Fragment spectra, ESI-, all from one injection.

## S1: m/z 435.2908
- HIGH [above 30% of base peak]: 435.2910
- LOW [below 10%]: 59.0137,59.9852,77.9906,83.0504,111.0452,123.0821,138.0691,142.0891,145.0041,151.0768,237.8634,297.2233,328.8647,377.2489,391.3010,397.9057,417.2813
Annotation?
C29H39O3-; most likely C29H40O3 as [M-H]-. No structure assigned. (p = 0.98). CE 27.5.
Assigned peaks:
- m/z 59.0137 C2H3O2-
- m/z 83.0504 C5H7O-
- m/z 111.0452 C6H7O2-
- m/z 123.0821 C8H11O-
- m/z 138.0691 C8H10O2-•
- m/z 151.0768 C9H11O2-
- m/z 297.2233 C21H29O-
- m/z 377.2489 C26H33O2- (loss of C3H6O)
- m/z 391.3010 C28H39O- (loss of CO2)
- m/z 417.2813 C29H37O2- (loss of H2O)
- m/z 435.2910 C29H39O3- (precursor)
Candidates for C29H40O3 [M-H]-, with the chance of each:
- C=C1C(=CC=C2CCCC3(C)C2CCC3C(C)C=C2CCC(C)(C)C2=O)CC(=O)CC1O 9%
- CCC1=C(C)CC(C(C)C2CCC3C4CCC5=CC(=O)C=CC5(C)C4CCC23C)OC1=O (in silico) 7%
- CC1=CC(CC(C)C2CC=C3C4=CCC5C(C)(C)C(=O)CCC5(C)C4CCC32C)OC1=O (in silico) 6%
- CC1=CCC(C(C)C2CCC3(C)C4CCC5C(C)C(=O)C=CC56CC46CCC23C)OC1=O (in silico) 5%
- not listed 73%

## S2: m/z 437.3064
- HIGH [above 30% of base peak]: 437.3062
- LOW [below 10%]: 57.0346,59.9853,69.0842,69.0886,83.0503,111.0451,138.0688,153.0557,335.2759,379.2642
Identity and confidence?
Ion formula probably C29H41O3-. (p = 0.52). CE 27.5.
Assigned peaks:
- m/z 57.0346 C3H5O-
- m/z 83.0503 C5H7O-
- m/z 111.0451 C6H7O2-
- m/z 138.0688 C8H10O2-•
- m/z 153.0557 C8H9O3-
- m/z 335.2759 C25H35-
- m/z 379.2642 C26H35O2- (loss of C3H6O)
- m/z 437.3062 C29H41O3- (precursor)

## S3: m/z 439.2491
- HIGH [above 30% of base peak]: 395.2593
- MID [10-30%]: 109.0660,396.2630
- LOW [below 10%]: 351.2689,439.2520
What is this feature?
The ion is C27H35O5-. (p = 1.00). CE 27.5.
Assigned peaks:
- m/z 109.0660 C7H9O-
- m/z 351.2689 C25H35O- (loss of C2O4)
- m/z 395.2593 C26H35O3- (loss of CO2)
- m/z 439.2520 C27H35O5- (precursor)

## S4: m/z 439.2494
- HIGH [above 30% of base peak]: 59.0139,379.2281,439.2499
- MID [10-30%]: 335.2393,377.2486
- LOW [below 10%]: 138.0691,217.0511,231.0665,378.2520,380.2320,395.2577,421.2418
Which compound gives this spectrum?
The ion is C27H35O5-. (p = 0.93). CE 27.5.
Assigned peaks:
- m/z 59.0139 C2H3O2-
- m/z 217.0511 C12H9O4-
- m/z 231.0665 C13H11O4-
- m/z 335.2393 C24H31O-
- m/z 377.2486 C26H33O2- (loss of CH2O3)
- m/z 379.2281 C25H31O3- (loss of C2H4O2)
- m/z 439.2499 C27H35O5- (precursor)

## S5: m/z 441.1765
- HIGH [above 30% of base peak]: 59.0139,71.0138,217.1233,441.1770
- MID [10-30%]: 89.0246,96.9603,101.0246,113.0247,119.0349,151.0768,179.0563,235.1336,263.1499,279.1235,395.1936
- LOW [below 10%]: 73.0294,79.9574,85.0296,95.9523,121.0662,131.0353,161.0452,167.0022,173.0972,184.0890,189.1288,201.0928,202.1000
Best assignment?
C21H29O10-; most likely C21H30O10 as [M-H]-. No structure assigned. (p = 0.96). CE 27.5.
Assigned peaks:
- m/z 59.0139 C2H3O2-
- m/z 71.0138 C3H3O2-
- m/z 73.0294 C3H5O2-
- m/z 85.0296 C4H5O2-
- m/z 89.0246 C3H5O3-
- m/z 101.0246 C4H5O3-
- m/z 113.0247 C5H5O3-
- m/z 119.0349 C4H7O4-
- m/z 121.0662 C8H9O-
- m/z 131.0353 C5H7O4-
- m/z 151.0768 C9H11O2-
- m/z 161.0452 C6H9O5-
- m/z 173.0972 C12H13O-
- m/z 179.0563 C6H11O6-
- m/z 184.0890 C13H12O-•
- m/z 189.1288 C13H17O-
- m/z 201.0928 C13H13O2-
- m/z 202.1000 C13H14O2-•
- m/z 217.1233 C14H17O2-
- m/z 235.1336 C14H19O3-
- m/z 263.1499 C12H23O6-
- m/z 279.1235 C15H19O5-
- m/z 441.1770 C21H29O10- (precursor)

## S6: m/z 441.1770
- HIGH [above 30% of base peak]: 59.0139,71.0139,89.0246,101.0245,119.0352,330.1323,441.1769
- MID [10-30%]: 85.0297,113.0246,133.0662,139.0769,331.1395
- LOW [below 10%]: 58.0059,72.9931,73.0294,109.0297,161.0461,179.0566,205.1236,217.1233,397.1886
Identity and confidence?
C21H29O10-; most likely C21H30O10 as [M-H]-. No structure assigned. Class: Prenol lipids. (p = 0.99). CE 27.5.
Assigned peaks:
- m/z 59.0139 C2H3O2-
- m/z 71.0139 C3H3O2-
- m/z 72.9931 C2HO3-
- m/z 73.0294 C3H5O2-
- m/z 85.0297 C4H5O2-
- m/z 89.0246 C3H5O3-
- m/z 101.0245 C4H5O3-
- m/z 109.0297 C6H5O2-
- m/z 113.0246 C5H5O3-
- m/z 119.0352 C4H7O4-
- m/z 133.0662 C9H9O-
- m/z 139.0769 C8H11O2-
- m/z 161.0461 C6H9O5-
- m/z 179.0566 C6H11O6-
- m/z 205.1236 C13H17O2-
- m/z 217.1233 C14H17O2-
- m/z 330.1323 C15H22O8-•
- m/z 331.1395 C15H23O8-
- m/z 397.1886 C20H29O8- (loss of CO2)
- m/z 441.1769 C21H29O10- (precursor)
Candidates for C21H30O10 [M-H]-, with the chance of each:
- CC(C=CC1(O)C(C)=CC(=O)CC1(C)COC1OC(CO)C(O)C(O)C1O)=CC(=O)O 47%
- CC(C=CC1(O)C(COC2OC(CO)C(O)C(O)C2O)=CC(=O)CC1(C)C)=CC(=O)O 11%
- not listed 42%

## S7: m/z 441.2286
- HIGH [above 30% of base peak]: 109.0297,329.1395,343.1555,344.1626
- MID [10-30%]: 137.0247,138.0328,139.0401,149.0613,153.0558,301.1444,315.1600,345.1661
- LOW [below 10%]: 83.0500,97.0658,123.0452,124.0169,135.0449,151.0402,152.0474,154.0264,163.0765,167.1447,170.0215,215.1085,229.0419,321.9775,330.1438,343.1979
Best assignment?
C26H33O6-; most likely C26H34O6 as [M-H]-. No structure assigned. (p = 0.99). CE 27.5.
Assigned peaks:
- m/z 83.0500 C5H7O-
- m/z 97.0658 C6H9O-
- m/z 109.0297 C6H5O2-
- m/z 123.0452 C7H7O2-
- m/z 135.0449 C8H7O2-
- m/z 137.0247 C7H5O3-
- m/z 138.0328 C7H6O3-•
- m/z 139.0401 C7H7O3-
- m/z 149.0613 C9H9O2-
- m/z 151.0402 C8H7O3-
- m/z 153.0558 C8H9O3-
- m/z 163.0765 C10H11O2-
- m/z 167.1447 C11H19O-
- m/z 215.1085 C14H15O2-
- m/z 301.1444 C18H21O4-
- m/z 315.1600 C19H23O4-
- m/z 329.1395 C19H21O5-
- m/z 343.1555 C20H23O5- (loss of C6H10O)
- m/z 344.1626 C20H24O5-•

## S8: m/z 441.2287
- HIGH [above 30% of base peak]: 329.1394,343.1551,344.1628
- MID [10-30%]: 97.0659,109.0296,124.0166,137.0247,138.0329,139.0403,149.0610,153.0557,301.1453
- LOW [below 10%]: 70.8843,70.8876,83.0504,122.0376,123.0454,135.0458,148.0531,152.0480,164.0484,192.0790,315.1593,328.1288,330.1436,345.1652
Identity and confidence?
C26H33O6-; most likely C26H34O6 as [M-H]-. No structure assigned. (p = 0.99). CE 27.5.
Assigned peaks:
- m/z 83.0504 C5H7O-
- m/z 97.0659 C6H9O-
- m/z 109.0296 C6H5O2-
- m/z 123.0454 C7H7O2-
- m/z 124.0166 C6H4O3-•
- m/z 135.0458 C8H7O2-
- m/z 137.0247 C7H5O3-
- m/z 138.0329 C7H6O3-•
- m/z 139.0403 C7H7O3-
- m/z 149.0610 C9H9O2-
- m/z 153.0557 C8H9O3-
- m/z 301.1453 C18H21O4-
- m/z 329.1394 C19H21O5-
- m/z 343.1551 C20H23O5- (loss of C6H10O)
- m/z 344.1628 C20H24O5-•

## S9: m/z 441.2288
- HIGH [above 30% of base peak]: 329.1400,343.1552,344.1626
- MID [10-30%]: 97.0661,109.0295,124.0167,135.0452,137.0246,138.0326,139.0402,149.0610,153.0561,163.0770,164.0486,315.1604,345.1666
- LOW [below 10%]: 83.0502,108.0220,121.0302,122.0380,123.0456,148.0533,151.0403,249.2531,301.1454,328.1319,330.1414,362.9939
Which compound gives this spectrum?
C26H33O6-; most likely C26H34O6 as [M-H]-. No structure assigned. (p = 0.99). CE 27.5.
Assigned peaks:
- m/z 83.0502 C5H7O-
- m/z 97.0661 C6H9O-
- m/z 109.0295 C6H5O2-
- m/z 121.0302 C7H5O2-
- m/z 123.0456 C7H7O2-
- m/z 124.0167 C6H4O3-•
- m/z 135.0452 C8H7O2-
- m/z 137.0246 C7H5O3-
- m/z 138.0326 C7H6O3-•
- m/z 139.0402 C7H7O3-
- m/z 149.0610 C9H9O2-
- m/z 151.0403 C8H7O3-
- m/z 153.0561 C8H9O3-
- m/z 163.0770 C10H11O2-
- m/z 164.0486 C9H8O3-•
- m/z 301.1454 C18H21O4-
- m/z 315.1604 C19H23O4-
- m/z 329.1400 C19H21O5-
- m/z 343.1552 C20H23O5- (loss of C6H10O)
- m/z 344.1626 C20H24O5-•

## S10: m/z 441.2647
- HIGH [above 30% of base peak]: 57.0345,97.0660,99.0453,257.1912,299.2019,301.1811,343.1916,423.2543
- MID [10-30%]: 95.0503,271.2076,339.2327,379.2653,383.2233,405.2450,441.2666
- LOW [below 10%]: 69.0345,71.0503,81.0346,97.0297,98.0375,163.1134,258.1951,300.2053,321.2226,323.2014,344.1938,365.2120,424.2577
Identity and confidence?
C27H37O5-; most likely C27H38O5 as [M-H]-. No structure assigned. (p = 0.99). CE 27.5.
Assigned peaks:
- m/z 57.0345 C3H5O-
- m/z 69.0345 C4H5O-
- m/z 71.0503 C4H7O-
- m/z 81.0346 C5H5O-
- m/z 95.0503 C6H7O-
- m/z 97.0297 C5H5O2-
- m/z 97.0660 C6H9O-
- m/z 99.0453 C5H7O2-
- m/z 163.1134 C11H15O-
- m/z 257.1912 C18H25O-
- m/z 271.2076 C19H27O-
- m/z 299.2019 C20H27O2-
- m/z 301.1811 C19H25O3-
- m/z 321.2226 C23H29O-
- m/z 323.2014 C22H27O2-
- m/z 339.2327 C23H31O2-
- m/z 343.1916 C21H27O4- (loss of C6H10O)
- m/z 365.2120 C24H29O3- (loss of C3H8O2)
- m/z 379.2653 C26H35O2- (loss of CH2O3)
- m/z 383.2233 C24H31O4- (loss of C3H6O)
- m/z 405.2450 C27H33O3- (loss of 2 H2O)
- m/z 423.2543 C27H35O4- (loss of H2O)
- m/z 441.2666 C27H37O5- (precursor)

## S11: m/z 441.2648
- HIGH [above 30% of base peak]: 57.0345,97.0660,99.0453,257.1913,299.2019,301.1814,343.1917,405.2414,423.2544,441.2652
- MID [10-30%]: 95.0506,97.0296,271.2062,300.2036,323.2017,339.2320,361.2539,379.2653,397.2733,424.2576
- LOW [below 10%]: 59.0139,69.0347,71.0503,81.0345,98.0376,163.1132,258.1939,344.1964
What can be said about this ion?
C27H37O5-; most likely C27H38O5 as [M-H]-. No structure assigned. (p = 0.97). CE 27.5.
Assigned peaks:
- m/z 57.0345 C3H5O-
- m/z 59.0139 C2H3O2-
- m/z 69.0347 C4H5O-
- m/z 71.0503 C4H7O-
- m/z 81.0345 C5H5O-
- m/z 95.0506 C6H7O-
- m/z 97.0296 C5H5O2-
- m/z 97.0660 C6H9O-
- m/z 99.0453 C5H7O2-
- m/z 163.1132 C11H15O-
- m/z 257.1913 C18H25O-
- m/z 271.2062 C19H27O-
- m/z 299.2019 C20H27O2-
- m/z 301.1814 C19H25O3-
- m/z 323.2017 C22H27O2-
- m/z 343.1917 C21H27O4- (loss of C6H10O)
- m/z 361.2539 C26H33O- (loss of CH4O4)
- m/z 379.2653 C26H35O2- (loss of CH2O3)
- m/z 423.2544 C27H35O4- (loss of H2O)
- m/z 441.2652 C27H37O5- (precursor)

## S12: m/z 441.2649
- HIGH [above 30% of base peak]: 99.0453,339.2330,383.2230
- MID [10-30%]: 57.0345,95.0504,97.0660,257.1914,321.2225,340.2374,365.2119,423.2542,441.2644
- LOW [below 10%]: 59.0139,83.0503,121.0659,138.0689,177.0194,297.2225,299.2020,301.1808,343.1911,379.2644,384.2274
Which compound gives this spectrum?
C27H37O5-; most likely C27H38O5 as [M-H]-. No structure assigned. (p = 0.98). CE 27.5.
Assigned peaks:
- m/z 57.0345 C3H5O-
- m/z 59.0139 C2H3O2-
- m/z 83.0503 C5H7O-
- m/z 95.0504 C6H7O-
- m/z 97.0660 C6H9O-
- m/z 99.0453 C5H7O2-
- m/z 121.0659 C8H9O-
- m/z 177.0194 C9H5O4-
- m/z 257.1914 C18H25O-
- m/z 297.2225 C21H29O-
- m/z 299.2020 C20H27O2-
- m/z 301.1808 C19H25O3-
- m/z 321.2225 C23H29O-
- m/z 339.2330 C23H31O2-
- m/z 343.1911 C21H27O4- (loss of C6H10O)
- m/z 365.2119 C24H29O3- (loss of C3H8O2)
- m/z 379.2644 C26H35O2- (loss of CH2O3)
- m/z 383.2230 C24H31O4- (loss of C3H6O)
- m/z 423.2542 C27H35O4- (loss of H2O)
- m/z 441.2644 C27H37O5- (precursor)

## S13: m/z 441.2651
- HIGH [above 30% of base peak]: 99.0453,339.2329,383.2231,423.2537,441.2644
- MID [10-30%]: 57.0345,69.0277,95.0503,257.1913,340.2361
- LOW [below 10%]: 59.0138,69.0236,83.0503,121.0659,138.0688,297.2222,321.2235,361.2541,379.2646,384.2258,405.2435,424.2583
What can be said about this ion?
C27H37O5-; most likely C27H38O5 as [M-H]-. No structure assigned. (p = 0.97). CE 27.5.
Assigned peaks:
- m/z 57.0345 C3H5O-
- m/z 59.0138 C2H3O2-
- m/z 83.0503 C5H7O-
- m/z 95.0503 C6H7O-
- m/z 99.0453 C5H7O2-
- m/z 121.0659 C8H9O-
- m/z 257.1913 C18H25O-
- m/z 297.2222 C21H29O-
- m/z 321.2235 C23H29O-
- m/z 339.2329 C23H31O2-
- m/z 361.2541 C26H33O- (loss of CH4O4)
- m/z 379.2646 C26H35O2- (loss of CH2O3)
- m/z 383.2231 C24H31O4- (loss of C3H6O)
- m/z 405.2435 C27H33O3- (loss of 2 H2O)
- m/z 423.2537 C27H35O4- (loss of H2O)
- m/z 441.2644 C27H37O5- (precursor)

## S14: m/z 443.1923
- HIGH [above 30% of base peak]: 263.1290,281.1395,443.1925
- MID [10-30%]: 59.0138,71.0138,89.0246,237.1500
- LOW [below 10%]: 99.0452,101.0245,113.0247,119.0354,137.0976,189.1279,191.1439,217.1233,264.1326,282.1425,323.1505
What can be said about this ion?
The ion is C21H31O10-. (p = 1.00). CE 27.5.
Assigned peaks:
- m/z 59.0138 C2H3O2-
- m/z 71.0138 C3H3O2-
- m/z 89.0246 C3H5O3-
- m/z 99.0452 C5H7O2-
- m/z 101.0245 C4H5O3-
- m/z 113.0247 C5H5O3-
- m/z 119.0354 C4H7O4-
- m/z 137.0976 C9H13O-
- m/z 189.1279 C13H17O-
- m/z 191.1439 C13H19O-
- m/z 217.1233 C14H17O2-
- m/z 237.1500 C14H21O3-
- m/z 263.1290 C15H19O4-
- m/z 281.1395 C15H21O5-
- m/z 323.1505 C17H23O6-
- m/z 443.1925 C21H31O10- (precursor)

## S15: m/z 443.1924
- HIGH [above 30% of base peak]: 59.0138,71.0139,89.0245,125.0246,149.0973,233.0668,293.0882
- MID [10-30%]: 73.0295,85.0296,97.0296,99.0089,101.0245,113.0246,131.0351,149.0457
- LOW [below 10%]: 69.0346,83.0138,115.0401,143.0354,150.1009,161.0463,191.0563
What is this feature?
The ion is C21H31O10-. (p = 1.00). CE 27.5.
Assigned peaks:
- m/z 59.0138 C2H3O2-
- m/z 69.0346 C4H5O-
- m/z 71.0139 C3H3O2-
- m/z 73.0295 C3H5O2-
- m/z 83.0138 C4H3O2-
- m/z 85.0296 C4H5O2-
- m/z 89.0245 C3H5O3-
- m/z 97.0296 C5H5O2-
- m/z 99.0089 C4H3O3-
- m/z 101.0245 C4H5O3-
- m/z 113.0246 C5H5O3-
- m/z 115.0401 C5H7O3-
- m/z 125.0246 C6H5O3-
- m/z 131.0351 C5H7O4-
- m/z 143.0354 C6H7O4-
- m/z 149.0457 C5H9O5-
- m/z 149.0973 C10H13O-
- m/z 161.0463 C6H9O5-
- m/z 191.0563 C7H11O6-
- m/z 233.0668 C9H13O7-
- m/z 293.0882 C11H17O9-

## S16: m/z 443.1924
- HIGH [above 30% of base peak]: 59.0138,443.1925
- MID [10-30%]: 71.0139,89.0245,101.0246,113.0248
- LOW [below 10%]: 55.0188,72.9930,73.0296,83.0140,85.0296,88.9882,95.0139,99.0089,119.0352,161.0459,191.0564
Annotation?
C21H31O10-; most likely C21H32O10 as [M-H]-. No structure assigned. Class: Prenol lipids. (p = 0.98). CE 27.5.
Assigned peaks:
- m/z 55.0188 C3H3O-
- m/z 59.0138 C2H3O2-
- m/z 71.0139 C3H3O2-
- m/z 72.9930 C2HO3-
- m/z 73.0296 C3H5O2-
- m/z 83.0140 C4H3O2-
- m/z 85.0296 C4H5O2-
- m/z 88.9882 C2HO4-
- m/z 89.0245 C3H5O3-
- m/z 95.0139 C5H3O2-
- m/z 99.0089 C4H3O3-
- m/z 101.0246 C4H5O3-
- m/z 113.0248 C5H5O3-
- m/z 119.0352 C4H7O4-
- m/z 161.0459 C6H9O5-
- m/z 191.0564 C7H11O6-
- m/z 443.1925 C21H31O10- (precursor)
Candidates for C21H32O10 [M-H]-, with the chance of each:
- dihydrophaseic acid 4-O-glucoside, CC(C=CC1(O)C2(C)COC1(C)CC(OC1OC(CO)C(O)C(O)C1O)C2)=CC(=O)O 16%
- not listed 84%

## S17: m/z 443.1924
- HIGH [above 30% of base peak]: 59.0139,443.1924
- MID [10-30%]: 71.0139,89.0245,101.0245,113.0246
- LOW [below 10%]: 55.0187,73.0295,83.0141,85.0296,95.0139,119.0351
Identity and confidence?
C21H31O10-; most likely C21H32O10 as [M-H]-. No structure assigned. Class: Prenol lipids. (p = 0.98). CE 27.5.
Assigned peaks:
- m/z 55.0187 C3H3O-
- m/z 59.0139 C2H3O2-
- m/z 71.0139 C3H3O2-
- m/z 73.0295 C3H5O2-
- m/z 83.0141 C4H3O2-
- m/z 85.0296 C4H5O2-
- m/z 89.0245 C3H5O3-
- m/z 95.0139 C5H3O2-
- m/z 101.0245 C4H5O3-
- m/z 113.0246 C5H5O3-
- m/z 119.0351 C4H7O4-
- m/z 443.1924 C21H31O10- (precursor)
Candidates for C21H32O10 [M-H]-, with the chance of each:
- dihydrophaseic acid 4-O-glucoside, CC(C=CC1(O)C2(C)COC1(C)CC(OC1OC(CO)C(O)C(O)C1O)C2)=CC(=O)O 16%
- not listed 84%

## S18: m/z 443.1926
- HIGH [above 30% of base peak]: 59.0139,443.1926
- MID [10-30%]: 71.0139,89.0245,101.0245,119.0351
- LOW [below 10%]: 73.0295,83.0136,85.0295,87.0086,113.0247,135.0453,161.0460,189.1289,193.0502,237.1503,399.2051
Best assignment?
C21H31O10-; most likely C21H32O10 as [M-H]-. No structure assigned. Class: Prenol lipids. (p = 0.97). CE 27.5.
Assigned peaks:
- m/z 59.0139 C2H3O2-
- m/z 71.0139 C3H3O2-
- m/z 73.0295 C3H5O2-
- m/z 83.0136 C4H3O2-
- m/z 85.0295 C4H5O2-
- m/z 87.0086 C3H3O3-
- m/z 89.0245 C3H5O3-
- m/z 101.0245 C4H5O3-
- m/z 113.0247 C5H5O3-
- m/z 119.0351 C4H7O4-
- m/z 135.0453 C8H7O2-
- m/z 161.0460 C6H9O5-
- m/z 189.1289 C13H17O-
- m/z 193.0502 C10H9O4-
- m/z 237.1503 C14H21O3-
- m/z 443.1926 C21H31O10- (precursor)
Candidates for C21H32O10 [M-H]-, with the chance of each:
- dihydrophaseic acid 4-O-glucoside, CC(C=CC1(O)C2(C)COC1(C)CC(OC1OC(CO)C(O)C(O)C1O)C2)=CC(=O)O 16%
- not listed 84%

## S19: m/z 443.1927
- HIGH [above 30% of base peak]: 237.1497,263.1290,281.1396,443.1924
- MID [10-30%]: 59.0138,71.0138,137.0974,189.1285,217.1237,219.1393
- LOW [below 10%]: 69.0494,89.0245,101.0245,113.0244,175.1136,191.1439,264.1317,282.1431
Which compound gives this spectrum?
C21H31O10-; most likely C21H32O10 as [M-H]-. No structure assigned. (p = 0.99). CE 27.5.
Assigned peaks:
- m/z 59.0138 C2H3O2-
- m/z 71.0138 C3H3O2-
- m/z 89.0245 C3H5O3-
- m/z 101.0245 C4H5O3-
- m/z 113.0244 C5H5O3-
- m/z 137.0974 C9H13O-
- m/z 175.1136 C12H15O-
- m/z 189.1285 C13H17O-
- m/z 191.1439 C13H19O-
- m/z 217.1237 C14H17O2-
- m/z 219.1393 C14H19O2-
- m/z 237.1497 C14H21O3-
- m/z 263.1290 C15H19O4-
- m/z 281.1396 C15H21O5-
- m/z 443.1924 C21H31O10- (precursor)

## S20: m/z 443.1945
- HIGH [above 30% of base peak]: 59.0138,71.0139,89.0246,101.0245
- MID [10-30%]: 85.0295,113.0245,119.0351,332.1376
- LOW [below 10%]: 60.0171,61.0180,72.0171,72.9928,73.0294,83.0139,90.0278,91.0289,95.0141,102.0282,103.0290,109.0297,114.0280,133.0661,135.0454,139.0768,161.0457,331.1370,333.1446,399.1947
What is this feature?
C21H31O10-; most likely C21H32O10 as [M-H]-. No structure assigned. Class: Prenol lipids. (p = 0.96). CE 27.5.
Assigned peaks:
- m/z 59.0138 C2H3O2-
- m/z 71.0139 C3H3O2-
- m/z 72.9928 C2HO3-
- m/z 73.0294 C3H5O2-
- m/z 83.0139 C4H3O2-
- m/z 85.0295 C4H5O2-
- m/z 89.0246 C3H5O3-
- m/z 95.0141 C5H3O2-
- m/z 101.0245 C4H5O3-
- m/z 109.0297 C6H5O2-
- m/z 113.0245 C5H5O3-
- m/z 119.0351 C4H7O4-
- m/z 133.0661 C9H9O-
- m/z 135.0454 C8H7O2-
- m/z 139.0768 C8H11O2-
- m/z 161.0457 C6H9O5-

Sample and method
Study organism: Schisandra chinensis
Instrument: Q Exactive
Dataset: Reference metabolome of Schisandra chinensis, several tissues, redundant spectra removed
